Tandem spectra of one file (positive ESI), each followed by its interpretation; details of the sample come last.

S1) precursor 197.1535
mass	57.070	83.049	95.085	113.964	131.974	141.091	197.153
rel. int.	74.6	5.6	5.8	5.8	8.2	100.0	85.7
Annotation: Ion C12H21O2+, likely [M+H]+ of C12H20O2; structure open. Eluted at 345 s.
Peak assignments: 57.070 C4H9+ loss of C8H12O2; 83.049 C5H7O+ loss of C7H14O; 95.085 C7H11+ loss of C5H10O2; 141.091 C8H13O2+ loss of C4H8; 197.153 precursor
Candidates for C12H20O2 [M+H]+, with the chance of each: 2-tert-butyl-5,5-dimethylcyclohexane-1,3-dione, CC1(C)CC(=O)C(C(C)(C)C)C(=O)C1 0.44; 5,5-dimethyl-3-(2-methylpropoxy)cyclohex-2-en-1-one, CC(C)COC1=CC(=O)CC(C)(C)C1 0.06; other 0.50

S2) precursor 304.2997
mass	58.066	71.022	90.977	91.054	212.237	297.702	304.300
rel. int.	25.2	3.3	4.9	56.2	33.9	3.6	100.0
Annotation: [M]+ of C21H38N: Benzododecinium, CCCCCCCCCCCC[N+](C)(C)Cc1ccccc1, or an isomer much like it. Likely class: Benzene and substituted derivatives. Eluted at 381 s.
Peak assignments: 58.066 C3H8N+; 91.054 C7H7+; 212.237 C14H30N+ loss of C7H8; 304.300 precursor
Candidates for C21H38N [M]+, with the chance of each: Benzododecinium, CCCCCCCCCCCC[N+](C)(C)Cc1ccccc1 0.96; other 0.04

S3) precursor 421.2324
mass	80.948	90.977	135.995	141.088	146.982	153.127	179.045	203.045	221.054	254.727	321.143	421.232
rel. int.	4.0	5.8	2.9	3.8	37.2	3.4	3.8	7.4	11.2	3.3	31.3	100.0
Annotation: Ion C18H39NaO7P+, likely [M+Na]+ of C18H39O7P; structure open. Likely class: Organic phosphoric acids and derivatives. Eluted at 394 s.
Peak assignments: 141.088 C6H14NaO2+; 146.982 C2H5NaO4P+; 153.127 C10H17O+; 203.045 C6H13NaO4P+; 221.054 C6H15NaO5P+; 321.143 C12H27NaO6P+ loss of C6H12O; 421.232 precursor
Candidates for C18H39O7P [M+Na]+, with the chance of each: Tri(butoxyethyl)phosphate, CCCCOCCOP(=O)(OCCOCCCC)OCCOCCCC 0.17; other 0.83

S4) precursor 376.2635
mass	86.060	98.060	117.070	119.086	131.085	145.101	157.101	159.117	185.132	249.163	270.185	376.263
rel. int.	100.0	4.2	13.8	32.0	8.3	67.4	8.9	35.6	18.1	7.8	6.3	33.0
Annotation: Ion formula probably C26H34NO+. Eluted at 440 s.
Peak assignments: 86.060 C4H8NO+; 98.060 C5H8NO+; 117.070 C9H9+; 119.086 C9H11+; 131.085 C10H11+; 145.101 C11H13+; 157.101 C12H13+; 159.117 C12H15+; 185.132 C14H17+ loss of C12H17NO; 249.163 C19H21+ loss of C7H13NO; 270.185 C18H24NO+ loss of C8H10; 376.263 precursor

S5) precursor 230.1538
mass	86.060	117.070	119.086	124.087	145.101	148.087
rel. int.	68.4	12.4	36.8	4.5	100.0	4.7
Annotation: Ion formula C15H20NO+; adduct and structure open. Eluted at 444 s.
Peak assignments: 86.060 C4H8NO+ loss of C11H12; 117.070 C9H9+ loss of C6H11NO; 119.086 C9H11+ loss of C6H9NO; 145.101 C11H13+ loss of C4H7NO

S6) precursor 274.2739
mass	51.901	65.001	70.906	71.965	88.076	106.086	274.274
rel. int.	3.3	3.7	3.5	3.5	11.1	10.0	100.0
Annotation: Ion formula C16H36NO2+; adduct and structure open. Eluted at 521 s.
Peak assignments: 88.076 C4H10NO+ loss of C12H26O; 106.086 C4H12NO2+ loss of C12H24; 274.274 precursor
Candidates, with the chance of each: Palmitic acid, CCCCCCCCCCCCCCCC(=O)O as [M+NH4]+ 0.30; Lauryldiethanolamine, CCCCCCCCCCCCN(CCO)CCO as [M+H]+ 0.29; other 0.41

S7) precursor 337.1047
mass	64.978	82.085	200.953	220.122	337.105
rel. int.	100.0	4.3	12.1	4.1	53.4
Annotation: Unassigned. Eluted at 538 s.

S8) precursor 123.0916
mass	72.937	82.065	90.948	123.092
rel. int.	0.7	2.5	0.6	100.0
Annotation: Ion formula C7H11N2+; adduct and structure open. Eluted at 707 s.
Peak assignments: 82.065 C5H8N+ loss of C2H3N; 123.092 precursor

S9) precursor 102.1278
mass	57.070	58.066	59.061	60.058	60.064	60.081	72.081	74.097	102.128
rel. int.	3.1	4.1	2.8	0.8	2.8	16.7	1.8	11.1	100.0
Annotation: Ion formula C6H16N+; adduct and structure open. Likely class: Organonitrogen compounds. Eluted at 709 s.
Peak assignments: 57.070 C4H9+ loss of C2H7N; 58.066 C3H8N+ loss of C3H8; 60.081 C3H10N+ loss of C3H6; 72.081 C4H10N+ loss of C2H6; 74.097 C4H12N+ loss of C2H4; 102.128 precursor

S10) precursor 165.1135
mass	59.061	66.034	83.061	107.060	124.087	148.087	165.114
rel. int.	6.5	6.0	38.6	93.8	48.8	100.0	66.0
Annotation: Ion formula C8H13N4+; adduct and structure open. Eluted at 709 s.
Peak assignments: 59.061 C2H7N2+ loss of C6H6N2; 66.034 C4H4N+ loss of C4H9N3; 83.061 C4H7N2+ loss of C4H6N2; 107.060 C6H7N2+ loss of C2H6N2; 124.087 C6H10N3+ loss of C2H3N; 148.087 C8H10N3+ loss of NH3; 165.114 precursor

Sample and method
Source given for the study: environmental samples
Acquired on: Q Exactive
Material: soil
Method: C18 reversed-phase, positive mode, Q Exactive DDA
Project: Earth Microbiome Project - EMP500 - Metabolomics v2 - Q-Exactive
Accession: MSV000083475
